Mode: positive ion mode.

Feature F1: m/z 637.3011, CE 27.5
419.2323 31 C26H31N2O3+
429.2081 41 C29H25N4+
458.2479 52 C33H32NO+
459.2178 64
472.2249 58
476.2195 61
485.2364 127 C34H31NO2+•
486.2459 32
503.2428 164
513.2328 45
517.2573 104
535.2695 233 C33H35N4O3+
545.2544 741 C34H33N4O3+
546.2570 52
563.2654 38 C34H35N4O4+
573.2505 174 C35H33N4O4+
605.2750 657 C36H37N4O5+
637.3012 999 precursor
-> C37H41N4O6+; most likely C37H40N4O6 as [M+H]+. No structure assigned. Confidence 0.97.
Chance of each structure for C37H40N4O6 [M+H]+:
- C=Cc1c(C)c2cc3nc(c(CC(=O)OC)c4nc(cc5[nH]c(cc1[nH]2)c(C)c5CC)C(C)=C4C(=O)OC)C(=CCC(=O)OC)C3C (26%)
- C=Cc1c(C)c2cc3nc(c(CCC(=O)OC)c4nc(cc5[nH]c(cc1[nH]2)c(C)c5CC)C(C)=C4C(=O)OC)C(CCC(=O)O)=C3C (3%)
- something else (71%)

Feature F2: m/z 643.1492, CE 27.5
61.0292 63 C2H5O2+
69.0342 41 C4H5O+
71.0498 131 C4H7O+
85.0290 263 C4H5O2+
91.0394 54 C3H7O3+
97.0289 59 C5H5O2+
127.0388 35
129.0544 35
153.0180 143 C7H5O4+
165.0182 51 C8H5O4+
169.0125 54 C7H5O5+
245.0447 42 C13H9O5+
261.0392 38
273.0393 41 C14H9O6+
289.0325 45
319.0443 856 C15H11O8+
335.0392 999 C15H11O9+
481.1000 51
-> C27H31O18+; most likely C27H30O18 as [M+H]+. No structure assigned. Confidence 0.95.

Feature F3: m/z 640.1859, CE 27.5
69.0342 108 C4H5O+
73.0291 207 C3H5O2+
85.0289 122 C4H5O2+
97.0288 135 C5H5O2+
137.0233 339 C7H5O3+
153.0181 175 C7H5O4+
163.0388 211 C9H7O3+
164.0706 200 C9H10NO2+
166.0865 102 C9H12NO2+
192.0653 269 C10H10NO3+
237.0557 121
273.0756 175 C15H13O5+
283.0597 459 C16H11O5+
303.0498 340 C15H11O7+
311.0547 999 C17H11O6+
328.0822 183 C17H14NO6+
329.0649 953 C17H13O7+
346.0919 923 C17H16NO7+
-> C28H34NO16+; most likely C28H33NO16 as [M+H]+. No structure assigned. Confidence 0.92.

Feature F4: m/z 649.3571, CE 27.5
67.0549 740 C5H7+
79.0548 999 C6H7+
81.0340 367 C5H5O+
81.0705 567 C6H9+
91.0547 823 C7H7+
93.0703 803 C7H9+
95.0496 334 C6H7O+
95.0859 356 C7H11+
105.0701 550 C8H9+
107.0858 260 C8H11+
117.0700 270 C9H9+
119.0854 321 C9H11+
129.0699 313 C10H9+
147.1166 402 C11H15+
171.1165 366 C13H15+
207.1374 385 C13H19O2+
281.1744 567 C16H25O4+
487.3051 434 C29H43O6+
-> Composition C35H53O11+; not identified further. Confidence 0.94.

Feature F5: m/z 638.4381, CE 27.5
55.0550 144 C4H7+
57.0707 162 C4H9+
67.0549 90 C5H7+
69.0706 168 C5H9+
71.0863 127 C5H11+
81.0705 129 C6H9+
83.0861 169 C6H11+
85.1017 74 C6H13+
93.0703 74 C7H9+
95.0860 112 C7H11+
97.1016 49 C7H13+
107.0858 58 C8H11+
109.1015 70 C8H13+
149.1325 80 C11H17+
167.1428 54 C11H19O+
228.1963 41 C13H26NO2+
241.1796 165 C14H25O3+
497.4196 999 C30H57O5+
-> Composition C32H65NO9P+; not identified further. Likely class: Glycerophospholipids. Confidence 0.99.

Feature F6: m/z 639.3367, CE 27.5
55.0551 189 C4H7+
67.0550 250 C5H7+
79.0548 256 C6H7+
81.0341 999 C5H5O+
81.0705 311 C6H9+
83.0497 200 C5H7O+
83.0861 194 C6H11+
85.0289 225 C4H5O2+
91.0547 312 C7H7+
95.0496 290 C6H7O+
105.0702 222 C8H9+
109.0286 174 C6H5O2+
119.0856 175 C9H11+
147.1167 180 C11H15+
193.1222 470 C12H17O2+
211.1327 661 C12H19O3+
267.1588 183 C15H23O4+
639.3367 397 precursor
-> Best ion formula, uncertain: C33H51O12+. Confidence 0.81.

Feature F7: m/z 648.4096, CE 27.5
67.0549 443 C5H7+
81.0704 486 C6H9+
93.0703 502 C7H9+
95.0859 999 C7H11+
105.0701 480 C8H9+
107.0858 609 C8H11+
109.1014 828 C8H13+
119.0856 632 C9H11+
121.1013 493 C9H13+
131.0856 314 C10H11+
133.1012 504 C10H13+
135.1167 305 C10H15+
145.1010 400 C11H13+
147.1167 398 C11H15+
159.1168 363 C12H15+
433.3098 549
451.3203 378 C30H43O3+
469.3308 415 C30H45O4+
-> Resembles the [M+NH4]+ spectrum of Ilexhainanoside D (CC1(C)CCC2(C(=O)OC3OC(CO)C(O)C(O)C3O)CCC3(C)C(=CCC4C5(C)CCC(O)C(C)(C(=O)O)C5CCC43C)C2C1O, m/z 682.4161); the precursor differs by -H2O2. So [M+NH4]+ of C36H54O9. The scaffold is a hypothesis.

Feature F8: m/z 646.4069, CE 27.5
55.0550 44 C4H7+
57.0707 129 C4H9+
67.0549 107 C5H7+
71.0862 98 C5H11+
81.0341 314 C5H5O+
81.0704 88 C6H9+
83.0861 85 C6H11+
85.1018 52 C6H13+
91.0547 64 C7H7+
95.0495 74 C6H7O+
95.0859 95 C7H11+
105.0700 42 C8H9+
109.1015 42 C8H13+
119.0855 40 C9H11+
193.1221 81 C12H17O2+
236.1646 49 C14H22NO2+
505.3880 999 C31H53O5+
506.3915 45
-> Composition C33H61NO9P+; not identified further. Likely class: Glycerophospholipids. Confidence 0.98.

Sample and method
Source given for the study: Kadsura longipedunculata
MS platform: Q Exactive
Title: Reference metabolome of Kadsura longipedunculata, several tissues, redundant spectra removed
